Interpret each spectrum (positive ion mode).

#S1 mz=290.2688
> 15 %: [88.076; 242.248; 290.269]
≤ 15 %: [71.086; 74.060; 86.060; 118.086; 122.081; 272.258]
Composition C16H36NO3+; not identified further. Class: Organonitrogen compounds. tR 9.5 min.
Assigned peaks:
- 71.086 C5H11+
- 74.060 C3H8NO+
- 88.076 C4H10NO+
- 118.086 C5H12NO2+
- 122.081 C4H12NO3+
- 242.248 C15H32NO+ loss of CH4O2
- 272.258 C16H34NO2+ loss of H2O
- 290.269 C16H36NO3+ (precursor)

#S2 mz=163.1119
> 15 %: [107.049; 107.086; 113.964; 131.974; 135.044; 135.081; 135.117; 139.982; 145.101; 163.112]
Composition C11H15O+; not identified further. tR 10.5 min.
Assigned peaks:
- 107.049 C7H7O+ loss of C4H8
- 107.086 C8H11+ loss of C3H4O
- 135.081 C9H11O+ loss of C2H4
- 135.117 C10H15+ loss of CO
- 145.101 C11H13+ loss of H2O
- 163.112 C11H15O+ (precursor)

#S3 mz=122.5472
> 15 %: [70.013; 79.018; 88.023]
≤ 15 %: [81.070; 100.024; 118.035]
Not annotated. tR 10.6 min.

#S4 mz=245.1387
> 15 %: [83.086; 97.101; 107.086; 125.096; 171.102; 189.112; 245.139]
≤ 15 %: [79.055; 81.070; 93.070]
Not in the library, but it fragments like Diethyl 2-methyl-3-oxosuccinate (CCOC(=O)C(=O)C(C)C(=O)OCC) offset by +42.0470 = +C3H6. That gives C12H20O5 ([M+H]+). The scaffold is a hypothesis. tR 8.8 min.
Assigned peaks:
- 79.055 C6H7+
- 81.070 C6H9+
- 83.086 C6H11+
- 93.070 C7H9+
- 97.101 C7H13+
- 107.086 C8H11+
- 125.096 C8H13O+
- 171.102 C9H15O3+ loss of C3H6O2
- 189.112 C9H17O4+ loss of C3H4O
- 245.139 C12H21O5+ (precursor)

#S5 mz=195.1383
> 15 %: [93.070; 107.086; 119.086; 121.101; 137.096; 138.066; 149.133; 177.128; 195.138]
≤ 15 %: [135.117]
Composition C12H19O2+; not identified further. tR 9.9 min.
Assigned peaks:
- 93.070 C7H9+
- 107.086 C8H11+ loss of C4H8O2
- 119.086 C9H11+ loss of C3H8O2
- 121.101 C9H13+ loss of C3H6O2
- 135.117 C10H15+ loss of C2H4O2
- 137.096 C9H13O+ loss of C3H6O
- 149.133 C11H17+ loss of CH2O2
- 177.128 C12H17O+ loss of H2O
- 195.138 C12H19O2+ (precursor)

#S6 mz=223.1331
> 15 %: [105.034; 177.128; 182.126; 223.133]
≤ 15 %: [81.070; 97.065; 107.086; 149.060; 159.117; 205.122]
Composition C13H19O3+; not identified further. tR 10.5 min.
Assigned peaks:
- 81.070 C6H9+
- 97.065 C6H9O+
- 105.034 C7H5O+
- 107.086 C8H11+
- 149.060 C9H9O2+ loss of C4H10O
- 159.117 C12H15+ loss of CH2O2 + H2O
- 177.128 C12H17O+ loss of CH2O2
- 205.122 C13H17O2+ loss of H2O
- 223.133 C13H19O3+ (precursor)

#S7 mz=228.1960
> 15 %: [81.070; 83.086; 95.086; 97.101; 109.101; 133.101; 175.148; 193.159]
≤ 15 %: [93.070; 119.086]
Composition C13H26NO2+; not identified further. Class: Fatty Acyls. tR 10.5 min.
Assigned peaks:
- 81.070 C6H9+
- 83.086 C6H11+
- 93.070 C7H9+
- 95.086 C7H11+
- 97.101 C7H13+
- 109.101 C8H13+
- 119.086 C9H11+
- 133.101 C10H13+ loss of C3H13NO2
- 175.148 C13H19+ loss of 2 H2O + NH3
- 193.159 C13H21O+ loss of H2O + NH3

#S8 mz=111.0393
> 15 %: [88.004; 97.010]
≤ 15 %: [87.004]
Not annotated. tR 9.9 min.

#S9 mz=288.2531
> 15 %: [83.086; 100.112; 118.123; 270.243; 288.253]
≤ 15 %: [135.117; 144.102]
C16H34NO3+; most likely C16H33NO3 as [M+H]+. No structure assigned. Class: Fatty Acyls. tR 10.9 min.
Assigned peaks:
- 83.086 C6H11+
- 100.112 C6H14N+
- 118.123 C6H16NO+
- 135.117 C10H15+
- 144.102 C7H14NO2+
- 270.243 C16H32NO2+ loss of H2O
- 288.253 C16H34NO3+ (precursor)

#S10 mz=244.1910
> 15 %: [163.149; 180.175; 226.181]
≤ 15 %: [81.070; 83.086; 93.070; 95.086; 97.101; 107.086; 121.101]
C13H26NO3+; most likely C13H25NO3 as [M+H]+. No structure assigned. Class: Fatty Acyls. tR 10.0 min.
Chance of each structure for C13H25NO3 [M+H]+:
- 13-amino-13-oxotridecanoic acid, NC(=O)CCCCCCCCCCCC(=O)O (in silico): 0.21
- not listed: 0.79
Assigned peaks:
- 81.070 C6H9+
- 83.086 C6H11+
- 93.070 C7H9+
- 95.086 C7H11+
- 97.101 C7H13+
- 107.086 C8H11+
- 121.101 C9H13+
- 163.149 C12H19+ loss of CH7NO3
- 180.175 C12H22N+ loss of CH2O2 + H2O
- 226.181 C13H24NO2+ loss of H2O

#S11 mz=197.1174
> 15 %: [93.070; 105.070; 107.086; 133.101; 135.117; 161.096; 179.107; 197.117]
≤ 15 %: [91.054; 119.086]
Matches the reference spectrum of Loliolide. Formula C11H16O3, ion [M+H]+, structure CC1(C)CC(O)CC2(C)OC(=O)C=C12. Belongs to Organoheterocyclic compounds > Benzofurans. tR 8.8 min.
Assigned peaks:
- 91.054 C7H7+
- 93.070 C7H9+
- 105.070 C8H9+ loss of C3H8O3
- 107.086 C8H11+ loss of C3H6O3
- 119.086 C9H11+ loss of C2H6O3
- 133.101 C10H13+ loss of CH2O2 + H2O
- 135.117 C10H15+ loss of CH2O3
- 161.096 C11H13O+ loss of 2 H2O
- 179.107 C11H15O2+ loss of H2O
- 197.117 C11H17O3+ (precursor)

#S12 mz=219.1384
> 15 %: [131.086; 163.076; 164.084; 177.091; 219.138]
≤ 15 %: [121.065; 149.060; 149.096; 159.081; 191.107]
Composition C14H19O2+; not identified further. tR 9.1 min.
Chance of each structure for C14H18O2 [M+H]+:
- 2,2,7,7-tetramethyl-3,6-dihydrofuro[3,2-g][1]benzofuran, CC1(C)Cc2ccc3c(c2O1)OC(C)(C)C3: 0.12
- 3,8-dimethyl-2,3,4,7,8,9-hexahydropyrano[2,3-g]chromene, CC1COc2cc3c(cc2C1)OCC(C)C3: 0.05
- 2,2-dimethyl-7-(2-methylprop-2-enoxy)-3H-1-benzofuran, C=C(C)COc1cccc2c1OC(C)(C)C2: 0.04
- not listed: 0.79
Assigned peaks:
- 121.065 C8H9O+ loss of C6H10O
- 131.086 C10H11+ loss of C4H8O2
- 149.060 C9H9O2+ loss of C5H10
- 149.096 C10H13O+ loss of C4H6O
- 159.081 C11H11O+ loss of C3H8O
- 163.076 C10H11O2+ loss of C4H8
- 164.084 C10H12O2+•
- 177.091 C11H13O2+ loss of C3H6
- 191.107 C12H15O2+ loss of C2H4
- 219.138 C14H19O2+ (precursor)

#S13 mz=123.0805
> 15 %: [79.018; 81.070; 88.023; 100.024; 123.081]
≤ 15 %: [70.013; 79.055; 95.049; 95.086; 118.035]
C8H11O+; most likely C8H10O as [M+H]+. No structure assigned. tR 8.9 min.
Chance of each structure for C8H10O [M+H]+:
- 4-Ethylphenol, CCc1ccc(O)cc1: 0.07
- 1-Phenylethanol, CC(O)c1ccccc1: 0.05
- 2-Methylbenzyl alcohol, Cc1ccccc1CO: 0.04
- 2,6-Xylenol, Cc1cccc(C)c1O: 0.03
- not listed: 0.81
Assigned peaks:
- 79.018 C5H3O+ loss of C3H8
- 79.055 C6H7+ loss of C2H4O
- 81.070 C6H9+ loss of C2H2O
- 95.049 C6H7O+ loss of C2H4
- 95.086 C7H11+ loss of CO
- 123.081 C8H11O+ (precursor)

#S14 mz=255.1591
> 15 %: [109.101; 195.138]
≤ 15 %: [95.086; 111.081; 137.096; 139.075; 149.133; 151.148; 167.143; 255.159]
Composition C14H23O4+; not identified further. tR 10.7 min.
Assigned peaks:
- 95.086 C7H11+
- 109.101 C8H13+
- 111.081 C7H11O+
- 137.096 C9H13O+
- 139.075 C8H11O2+
- 149.133 C11H17+
- 151.148 C11H19+
- 167.143 C11H19O+ loss of C3H4O3
- 195.138 C12H19O2+ loss of C2H4O2
- 255.159 C14H23O4+ (precursor)

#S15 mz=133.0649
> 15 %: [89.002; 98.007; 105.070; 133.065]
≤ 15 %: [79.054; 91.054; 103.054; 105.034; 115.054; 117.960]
Composition C9H9O+; not identified further. tR 10.0 min.
Assigned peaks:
- 79.054 C6H7+ loss of C3H2O
- 91.054 C7H7+ loss of C2H2O
- 103.054 C8H7+ loss of CH2O
- 105.034 C7H5O+ loss of C2H4
- 105.070 C8H9+ loss of CO
- 115.054 C9H7+ loss of H2O
- 133.065 C9H9O+ (precursor)

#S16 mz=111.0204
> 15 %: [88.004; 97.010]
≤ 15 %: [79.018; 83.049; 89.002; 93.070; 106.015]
Unknown. tR 7.9 min.

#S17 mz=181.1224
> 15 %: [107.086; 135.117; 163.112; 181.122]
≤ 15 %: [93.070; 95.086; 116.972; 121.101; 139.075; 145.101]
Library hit: Dihydroactinidiolide; C11H16O2; [M+H]+; CC1(C)CCCC2(C)OC(=O)C=C12. Compound class: Organoheterocyclic compounds / Benzofurans. tR 10.4 min.
Assigned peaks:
- 93.070 C7H9+ loss of C4H8O2
- 95.086 C7H11+ loss of C4H6O2
- 107.086 C8H11+ loss of C3H6O2
- 121.101 C9H13+ loss of C2H4O2
- 135.117 C10H15+ loss of CH2O2
- 139.075 C8H11O2+ loss of C3H6
- 145.101 C11H13+ loss of 2 H2O
- 163.112 C11H15O+ loss of H2O
- 181.122 C11H17O2+ (precursor)

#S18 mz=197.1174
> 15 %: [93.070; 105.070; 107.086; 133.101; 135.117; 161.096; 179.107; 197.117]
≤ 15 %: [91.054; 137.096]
[M+H]+, C11H16O3, CC1(C)CC(O)CC2(C)OC(=O)C=C12, Loliolide [level 2]. Class: Benzofurans. tR 9.2 min.
Assigned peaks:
- 91.054 C7H7+
- 93.070 C7H9+
- 105.070 C8H9+ loss of C3H8O3
- 107.086 C8H11+ loss of C3H6O3
- 133.101 C10H13+ loss of CH2O2 + H2O
- 135.117 C10H15+ loss of CH2O3
- 137.096 C9H13O+ loss of C2H4O2
- 161.096 C11H13O+ loss of 2 H2O
- 179.107 C11H15O2+ loss of H2O
- 197.117 C11H17O3+ (precursor)

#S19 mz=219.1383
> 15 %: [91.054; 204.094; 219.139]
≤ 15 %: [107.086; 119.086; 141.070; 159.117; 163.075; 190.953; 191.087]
Composition C14H19O2+; not identified further. tR 10.9 min.
Assigned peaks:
- 91.054 C7H7+
- 107.086 C8H11+
- 119.086 C9H11+
- 141.070 C11H9+ loss of C3H10O2
- 159.117 C12H15+ loss of C2H4O2
- 163.075 C10H11O2+ loss of C4H8
- 219.139 C14H19O2+ (precursor)

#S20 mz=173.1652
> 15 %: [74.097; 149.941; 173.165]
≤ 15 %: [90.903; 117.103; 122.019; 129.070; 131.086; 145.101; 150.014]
C9H21N2O+; most likely C9H20N2O as [M+H]+. No structure assigned. Class: Organic carbonic acids and derivatives. tR 9.9 min.
Assigned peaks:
- 74.097 C4H12N+ loss of C5H9NO
- 117.103 C5H13N2O+ loss of C4H8
- 173.165 C9H21N2O+ (precursor)

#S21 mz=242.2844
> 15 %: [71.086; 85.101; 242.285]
Composition C16H36N+; not identified further. Class: Organonitrogen compounds. tR 10.8 min.
Assigned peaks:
- 71.086 C5H11+
- 85.101 C6H13+
- 242.285 C16H36N+ (precursor)

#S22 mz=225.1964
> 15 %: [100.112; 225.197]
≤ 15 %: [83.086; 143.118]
Best structure, with high confidence: Dicyclohexylurea, O=C(NC1CCCCC1)NC1CCCCC1 (C13H24N2O, [M+H]+). Class: Organic carbonic acids and derivatives. tR 10.9 min.
Chance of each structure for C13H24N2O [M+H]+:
- Dicyclohexylurea, O=C(NC1CCCCC1)NC1CCCCC1: 0.98
- not listed: 0.02
Assigned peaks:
- 83.086 C6H11+ from *C1CCCCC1
- 100.112 C6H14N+ from *NC1CCCCC1
- 143.118 C7H15N2O+ from *NC(=O)NC1CCCCC1
- 225.197 C13H25N2O+ (precursor)

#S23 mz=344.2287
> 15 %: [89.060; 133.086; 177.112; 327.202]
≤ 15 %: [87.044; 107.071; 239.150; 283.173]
Best structure, with high confidence: heptaethylene glycol, OCCOCCOCCOCCOCCOCCOCCO (C14H30O8, [M+NH4]+). Class: Organooxygen compounds. tR 7.9 min.
Chance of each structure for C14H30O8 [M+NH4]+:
- heptaethylene glycol, OCCOCCOCCOCCOCCOCCOCCO: 0.96
- not listed: 0.04
Assigned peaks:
- 89.060 C4H9O2+ from *CCOCCO
- 133.086 C6H13O3+ from *CCOCCOCCO
- 177.112 C8H17O4+ from *CCOCCOCCOCCO
- 327.202 C14H31O8+ loss of NH3

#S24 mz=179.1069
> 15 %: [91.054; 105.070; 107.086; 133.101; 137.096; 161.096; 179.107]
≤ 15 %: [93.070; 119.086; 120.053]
Composition C11H15O2+; not identified further. tR 9.1 min.
Assigned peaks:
- 91.054 C7H7+ loss of C4H8O2
- 93.070 C7H9+ loss of C4H6O2
- 105.070 C8H9+ loss of C3H6O2
- 107.086 C8H11+ loss of C3H4O2
- 119.086 C9H11+ loss of C2H4O2
- 133.101 C10H13+ loss of CH2O2
- 137.096 C9H13O+ loss of C2H2O
- 161.096 C11H13O+ loss of H2O
- 179.107 C11H15O2+ (precursor)

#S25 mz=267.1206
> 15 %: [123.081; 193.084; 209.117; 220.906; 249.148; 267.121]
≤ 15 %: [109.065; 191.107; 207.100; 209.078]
C12H20NaO5+; most likely C12H20O5 as [M+Na]+. No structure assigned. tR 9.1 min.
Assigned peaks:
- 109.065 C7H9O+
- 123.081 C8H11O+
- 191.107 C12H15O2+ loss of H5NaO3
- 193.084 C9H14NaO3+ loss of C3H6O2
- 207.100 C10H16NaO3+ loss of C2H4O2
- 209.078 C9H14NaO4+ loss of C3H6O
- 209.117 C12H17O3+ loss of H3NaO2
- 267.121 C12H20NaO5+ (precursor)

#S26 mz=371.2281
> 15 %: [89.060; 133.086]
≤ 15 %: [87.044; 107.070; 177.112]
Best structure, with high confidence: Octaethylene glycol, OCCOCCOCCOCCOCCOCCOCCOCCO (C16H34O9, [M+H]+). Class: Organooxygen compounds. tR 8.1 min.
Chance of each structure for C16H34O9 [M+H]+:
- Octaethylene glycol, OCCOCCOCCOCCOCCOCCOCCOCCO: 0.92
- not listed: 0.08
Assigned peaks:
- 87.044 C4H7O2+
- 89.060 C4H9O2+ from *CCOCCO
- 133.086 C6H13O3+ from *CCOCCOCCO
- 177.112 C8H17O4+ from *CCOCCOCCOCCO

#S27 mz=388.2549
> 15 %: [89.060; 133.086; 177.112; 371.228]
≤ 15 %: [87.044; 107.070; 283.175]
Best structure, with high confidence: Octaethylene glycol, OCCOCCOCCOCCOCCOCCOCCOCCO (C16H34O9, [M+NH4]+). Class: Organooxygen compounds. tR 8.1 min.
Chance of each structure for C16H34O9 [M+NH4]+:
- Octaethylene glycol, OCCOCCOCCOCCOCCOCCOCCOCCO: 0.91
- not listed: 0.09
Assigned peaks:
- 87.044 C4H7O2+
- 89.060 C4H9O2+ from *CCOCCO
- 133.086 C6H13O3+ from *CCOCCOCCO
- 177.112 C8H17O4+ from *CCOCCOCCOCCO
- 371.228 C16H35O9+ loss of NH3

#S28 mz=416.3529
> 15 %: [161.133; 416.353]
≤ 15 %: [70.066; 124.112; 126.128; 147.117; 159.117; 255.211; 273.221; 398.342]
Neutral formula C27H45NO2 ([M+H]+); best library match Tomatidine, SMILES CC1CCC2(NC1)OC1CC3C4CCC5CC(O)CCC5(C)C4CCC3(C)C1C2C. (Steroids and steroid derivatives). tR 8.6 min.
Assigned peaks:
- 70.066 C4H8N+
- 124.112 C8H14N+
- 126.128 C8H16N+
- 147.117 C11H15+
- 159.117 C12H15+
- 161.133 C12H17+
- 255.211 C19H27+
- 273.221 C19H29O+
- 398.342 C27H44NO+ loss of H2O
- 416.353 C27H46NO2+ (precursor)

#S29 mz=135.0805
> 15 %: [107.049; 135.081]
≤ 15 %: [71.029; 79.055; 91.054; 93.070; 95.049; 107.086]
Composition C9H11O+; not identified further. tR 10.4 min.
Assigned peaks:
- 79.055 C6H7+ loss of C3H4O
- 91.054 C7H7+ loss of C2H4O
- 93.070 C7H9+ loss of C2H2O
- 95.049 C6H7O+ loss of C3H4
- 107.049 C7H7O+ loss of C2H4
- 107.086 C8H11+ loss of CO
- 135.081 C9H11O+ (precursor)

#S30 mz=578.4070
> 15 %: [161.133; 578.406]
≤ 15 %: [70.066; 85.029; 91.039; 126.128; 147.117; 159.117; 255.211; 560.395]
C33H56NO7+; most likely C33H55NO7 as [M+H]+. No structure assigned. Class: Steroids and steroid derivatives. tR 8.5 min.
Chance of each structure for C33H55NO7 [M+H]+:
- CC1CCC2(NC1)OC1CC3C4CCC5CC(OC6OC(CO)C(O)C(O)C6O)CCC5(C)C4CCC3(C)C1C2C: 0.46
- not listed: 0.54
Assigned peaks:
- 70.066 C4H8N+
- 85.029 C4H5O2+
- 91.039 C3H7O3+
- 126.128 C8H16N+
- 147.117 C11H15+
- 159.117 C12H15+
- 161.133 C12H17+
- 255.211 C19H27+
- 560.395 C33H54NO6+ loss of H2O
- 578.406 C33H56NO7+ (precursor)

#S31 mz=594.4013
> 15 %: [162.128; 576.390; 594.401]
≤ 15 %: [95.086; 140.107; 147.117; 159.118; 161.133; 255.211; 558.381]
Composition C33H56NO8+; not identified further. Class: Steroids and steroid derivatives. tR 8.3 min.
Assigned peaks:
- 95.086 C7H11+
- 140.107 C8H14NO+
- 147.117 C11H15+
- 159.118 C12H15+
- 161.133 C12H17+
- 162.128 C11H16N+
- 255.211 C19H27+
- 558.381 C33H52NO6+ loss of 2 H2O
- 576.390 C33H54NO7+ loss of H2O
- 594.401 C33H56NO8+ (precursor)

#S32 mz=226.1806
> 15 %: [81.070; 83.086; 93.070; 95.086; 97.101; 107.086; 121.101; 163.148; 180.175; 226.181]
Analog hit: Brassylic acid | O=C(O)CCCCCCCCCCCC(=O)O | [M+H-H2O]+ | delta -0.9840 | +HN -O. That gives C13H24NO2+. Reads as O replaced by NH (such as acid to amide). The link is tentative. tR 9.9 min.
Assigned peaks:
- 81.070 C6H9+
- 83.086 C6H11+
- 93.070 C7H9+
- 95.086 C7H11+
- 97.101 C7H13+
- 107.086 C8H11+
- 121.101 C9H13+
- 163.148 C12H19+ loss of CH5NO2
- 180.175 C12H22N+ loss of CH2O2
- 226.181 C13H24NO2+ (precursor)

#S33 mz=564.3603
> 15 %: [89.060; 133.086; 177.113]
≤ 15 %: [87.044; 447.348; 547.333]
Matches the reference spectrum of dodecaethylene glycol. Formula C24H50O13, ion [M+NH4]+, structure C(COCCOCCOCCOCCOCCOCCO)OCCOCCOCCOCCOCCO. Compound class: Organic oxygen compounds / Organooxygen compounds. tR 8.4 min.
Assigned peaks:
- 87.044 C4H7O2+
- 89.060 C4H9O2+ from *CCOCCO
- 133.086 C6H13O3+ from *CCOCCOCCO
- 177.113 C8H17O4+ from *CCOCCOCCOCCO
- 547.333 C24H51O13+ loss of NH3

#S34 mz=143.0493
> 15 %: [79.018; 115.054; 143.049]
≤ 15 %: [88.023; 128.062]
Composition C10H7O+; not identified further. tR 10.0 min.
Assigned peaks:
- 79.018 C5H3O+ loss of C5H4
- 115.054 C9H7+ loss of CO
- 143.049 C10H7O+ (precursor)

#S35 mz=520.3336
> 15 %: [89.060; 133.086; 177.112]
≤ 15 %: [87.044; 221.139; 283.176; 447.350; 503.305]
Putatively undecaethylene glycol (C22H46O12, [M+NH4]+): OCCOCCOCCOCCOCCOCCOCCOCCOCCOCCOCCO. Compound class: Organic oxygen compounds > Organooxygen compounds. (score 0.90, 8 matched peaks). tR 8.3 min.
Assigned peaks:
- 87.044 C4H7O2+
- 89.060 C4H9O2+ from *CCOCCO
- 133.086 C6H13O3+ from *CCOCCOCCO
- 177.112 C8H17O4+ from *CCOCCOCCOCCO
- 221.139 C10H21O5+ from *CCOCCOCCOCCOCCO

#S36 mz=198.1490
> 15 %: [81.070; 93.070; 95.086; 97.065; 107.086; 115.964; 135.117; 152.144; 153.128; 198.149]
Composition C11H20NO2+; not identified further. tR 9.3 min.
Assigned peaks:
- 81.070 C6H9+
- 93.070 C7H9+
- 95.086 C7H11+
- 97.065 C6H9O+
- 107.086 C8H11+ loss of C3H9NO2
- 135.117 C10H15+ loss of CH5NO2
- 152.144 C10H18N+ loss of CH2O2
- 153.128 C10H17O+ loss of CH3NO
- 198.149 C11H20NO2+ (precursor)

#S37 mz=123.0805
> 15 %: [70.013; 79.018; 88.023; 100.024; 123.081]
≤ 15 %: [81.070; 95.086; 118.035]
C8H11O+; most likely C8H10O as [M+H]+. No structure assigned. tR 9.9 min.
Assigned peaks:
- 79.018 C5H3O+ loss of C3H8
- 81.070 C6H9+ loss of C2H2O
- 95.086 C7H11+ loss of CO
- 123.081 C8H11O+ (precursor)

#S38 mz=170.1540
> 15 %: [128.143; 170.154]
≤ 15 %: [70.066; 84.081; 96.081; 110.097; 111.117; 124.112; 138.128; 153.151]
C10H20NO+; most likely C10H19NO as [M+H]+. No structure assigned. tR 11.0 min.
Assigned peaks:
- 70.066 C4H8N+
- 84.081 C5H10N+ loss of C5H10O
- 96.081 C6H10N+ loss of C4H10O
- 110.097 C7H12N+ loss of C3H8O
- 111.117 C8H15+ loss of C2H5NO
- 124.112 C8H14N+ loss of C2H6O
- 128.143 C8H18N+ loss of C2H2O
- 138.128 C9H16N+ loss of CH4O
- 170.154 C10H20NO+ (precursor)

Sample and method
MS platform: Q Exactive
Study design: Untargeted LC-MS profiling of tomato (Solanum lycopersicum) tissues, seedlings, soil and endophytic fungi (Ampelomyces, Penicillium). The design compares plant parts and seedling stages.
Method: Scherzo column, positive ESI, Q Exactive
Run type: blank
Dataset: Tomato Endophyte Positive Mode
